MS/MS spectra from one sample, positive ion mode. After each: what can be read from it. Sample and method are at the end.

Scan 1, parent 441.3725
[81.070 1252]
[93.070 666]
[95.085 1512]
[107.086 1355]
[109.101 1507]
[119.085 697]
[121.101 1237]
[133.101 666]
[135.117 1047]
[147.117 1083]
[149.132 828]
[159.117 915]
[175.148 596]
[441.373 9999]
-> C30H49O2+; most likely C30H48O2 as [M+H]+. No structure assigned. Class: Prenol lipids. Elutes at 484 s.
Peak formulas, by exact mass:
81.070 C6H9+
93.070 C7H9+
95.085 C7H11+
107.086 C8H11+
109.101 C8H13+
119.085 C9H11+
135.117 C10H15+
147.117 C11H15+
149.132 C11H17+
159.117 C12H15+
175.148 C13H19+
441.373 C30H49O2+ precursor
Candidates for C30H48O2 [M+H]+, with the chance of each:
allobetulone, CC1(C)CCC23CCC4(C)C(CCC5C6(C)CCC(=O)C(C)(C)C6CCC54C)C2C1OC3: 0.08
Canophyllal, CC1C(=O)CCC2C1(C)CCC1C2(C)CCC2(C)C3CC(C)(C)CCC3(C=O)CCC12C: 0.06
none of these: 0.86

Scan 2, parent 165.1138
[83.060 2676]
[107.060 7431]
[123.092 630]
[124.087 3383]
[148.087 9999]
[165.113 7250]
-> Composition C8H13N4+; not identified further. Elutes at 582 s.
Peak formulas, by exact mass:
83.060 C4H7N2+ (C4H6N2 lost)
107.060 C6H7N2+ (C2H6N2 lost)
124.087 C6H10N3+ (C2H3N lost)
148.087 C8H10N3+ (NH3 lost)
165.113 C8H13N4+ precursor

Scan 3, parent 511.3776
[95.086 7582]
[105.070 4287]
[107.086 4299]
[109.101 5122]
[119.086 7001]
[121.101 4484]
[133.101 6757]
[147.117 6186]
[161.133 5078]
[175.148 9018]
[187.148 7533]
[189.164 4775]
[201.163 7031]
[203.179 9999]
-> Composition C33H51O4+; not identified further. Class: Prenol lipids. Elutes at 477 s.
Peak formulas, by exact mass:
95.086 C7H11+
105.070 C8H9+
107.086 C8H11+
109.101 C8H13+
119.086 C9H11+
147.117 C11H15+
161.133 C12H17+
175.148 C13H19+
187.148 C14H19+
189.164 C14H21+
201.163 C15H21+
203.179 C15H23+

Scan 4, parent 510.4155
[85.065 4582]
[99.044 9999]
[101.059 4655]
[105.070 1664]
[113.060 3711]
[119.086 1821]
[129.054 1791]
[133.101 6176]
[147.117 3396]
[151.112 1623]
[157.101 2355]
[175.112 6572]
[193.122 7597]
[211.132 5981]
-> Composition C30H56NO5+; not identified further. Elutes at 499 s.
Peak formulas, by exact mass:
85.065 C5H9O+
99.044 C5H7O2+
101.059 C5H9O2+
105.070 C8H9+
113.060 C6H9O2+
119.086 C9H11+
129.054 C6H9O3+
147.117 C11H15+
151.112 C10H15O+
157.101 C12H13+
175.112 C12H15O+
193.122 C12H17O2+
211.132 C12H19O3+

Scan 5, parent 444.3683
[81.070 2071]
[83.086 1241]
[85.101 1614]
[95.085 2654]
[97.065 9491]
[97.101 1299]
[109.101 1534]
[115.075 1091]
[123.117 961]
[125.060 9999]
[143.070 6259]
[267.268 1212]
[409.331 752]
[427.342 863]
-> C25H50NO5+; most likely C25H46O5 as [M+NH4]+. No structure assigned. Class: Fatty Acyls. Elutes at 488 s.
Peak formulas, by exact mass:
81.070 C6H9+
83.086 C6H11+
85.101 C6H13+
95.085 C7H11+
97.065 C6H9O+
97.101 C7H13+
109.101 C8H13+
115.075 C6H11O2+
123.117 C9H15+
125.060 C7H9O2+
143.070 C7H11O3+
267.268 C18H35O+ (C7H15NO4 lost)
409.331 C25H45O4+ (H2O + NH3 lost)
427.342 C25H47O5+ (NH3 lost)

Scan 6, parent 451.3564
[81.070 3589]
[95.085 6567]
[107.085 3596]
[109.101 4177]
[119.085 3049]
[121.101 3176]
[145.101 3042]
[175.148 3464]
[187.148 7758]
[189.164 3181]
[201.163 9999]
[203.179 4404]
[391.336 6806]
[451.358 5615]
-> Composition C31H47O2+; not identified further. Elutes at 478 s.
Peak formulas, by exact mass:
81.070 C6H9+
95.085 C7H11+
107.085 C8H11+
109.101 C8H13+
119.085 C9H11+
175.148 C13H19+
187.148 C14H19+
189.164 C14H21+
201.163 C15H21+
203.179 C15H23+
391.336 C29H43+ (C2H4O2 lost)
451.358 C31H47O2+ precursor

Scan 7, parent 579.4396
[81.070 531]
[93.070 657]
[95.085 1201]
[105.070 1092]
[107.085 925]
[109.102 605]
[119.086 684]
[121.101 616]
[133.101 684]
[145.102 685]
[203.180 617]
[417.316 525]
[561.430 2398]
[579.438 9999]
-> Composition C38H59O4+; not identified further. Elutes at 493 s.
Peak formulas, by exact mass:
81.070 C6H9+
93.070 C7H9+
95.085 C7H11+
105.070 C8H9+
107.085 C8H11+
109.102 C8H13+
119.086 C9H11+
203.180 C15H23+
417.316 C30H41O+ (C8H18O3 lost)
561.430 C38H57O3+ (H2O lost)
579.438 C38H59O4+ precursor

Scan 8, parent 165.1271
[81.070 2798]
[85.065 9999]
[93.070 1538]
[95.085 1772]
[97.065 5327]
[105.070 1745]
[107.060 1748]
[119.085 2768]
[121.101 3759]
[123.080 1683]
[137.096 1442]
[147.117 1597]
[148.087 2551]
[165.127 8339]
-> Composition C11H17O+; not identified further. Elutes at 475 s.
Peak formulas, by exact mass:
81.070 C6H9+ (C5H8O lost)
85.065 C5H9O+ (C6H8 lost)
93.070 C7H9+ (C4H8O lost)
95.085 C7H11+ (C4H6O lost)
97.065 C6H9O+ (C5H8 lost)
105.070 C8H9+ (C3H8O lost)
119.085 C9H11+ (C2H6O lost)
137.096 C9H13O+ (C2H4 lost)
147.117 C11H15+ (H2O lost)
165.127 C11H17O+ precursor

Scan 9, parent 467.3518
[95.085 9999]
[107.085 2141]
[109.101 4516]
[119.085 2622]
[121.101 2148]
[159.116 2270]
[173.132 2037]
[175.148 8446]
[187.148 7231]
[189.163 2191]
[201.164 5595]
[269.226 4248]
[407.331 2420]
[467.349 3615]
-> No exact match. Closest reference: methyl betulonate, C=C(C)C1CCC2(C(=O)OC)CCC3(C)C(CCC4C5(C)CCC(=O)C(C)(C)C5CCC43C)C12 ([M+H]+ 469.3676), shifted by -2.0157 (-H2). Likely C31H46O3, observed as [M+H]+. The link is tentative. Elutes at 473 s.
Peak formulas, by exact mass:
95.085 C7H11+
107.085 C8H11+
109.101 C8H13+
119.085 C9H11+
159.116 C12H15+
173.132 C13H17+
175.148 C13H19+
187.148 C14H19+
189.163 C14H21+
201.164 C15H21+
407.331 C29H43O+ (C2H4O2 lost)
467.349 C31H47O3+ precursor

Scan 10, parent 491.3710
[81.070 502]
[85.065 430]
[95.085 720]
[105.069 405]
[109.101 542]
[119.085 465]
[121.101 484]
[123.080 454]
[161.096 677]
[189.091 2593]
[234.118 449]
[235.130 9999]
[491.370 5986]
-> C28H52NaO5+; most likely C28H52O5 as [M+Na]+. No structure assigned. Elutes at 494 s.
Peak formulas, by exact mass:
81.070 C6H9+
85.065 C5H9O+
95.085 C7H11+
105.069 C8H9+
109.101 C8H13+
119.085 C9H11+
161.096 C11H13O+
189.091 C12H13O2+
235.130 C12H20NaO3+
491.370 C28H52NaO5+ precursor

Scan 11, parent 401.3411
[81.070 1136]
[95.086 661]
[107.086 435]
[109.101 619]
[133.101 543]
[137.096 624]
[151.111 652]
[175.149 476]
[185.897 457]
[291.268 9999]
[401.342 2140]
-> Composition C27H45O2+; not identified further. Elutes at 485 s.
Peak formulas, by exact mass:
81.070 C6H9+
95.086 C7H11+
107.086 C8H11+
109.101 C8H13+
137.096 C9H13O+
151.111 C10H15O+
291.268 C20H35O+ (C7H10O lost)
401.342 C27H45O2+ precursor

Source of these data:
Source given for the study: Homo sapiens
Acquired on: Q Exactive
Setting: house
Material: surface swab
Extract: ethanol
Project: Homechem LCMS data
Accession: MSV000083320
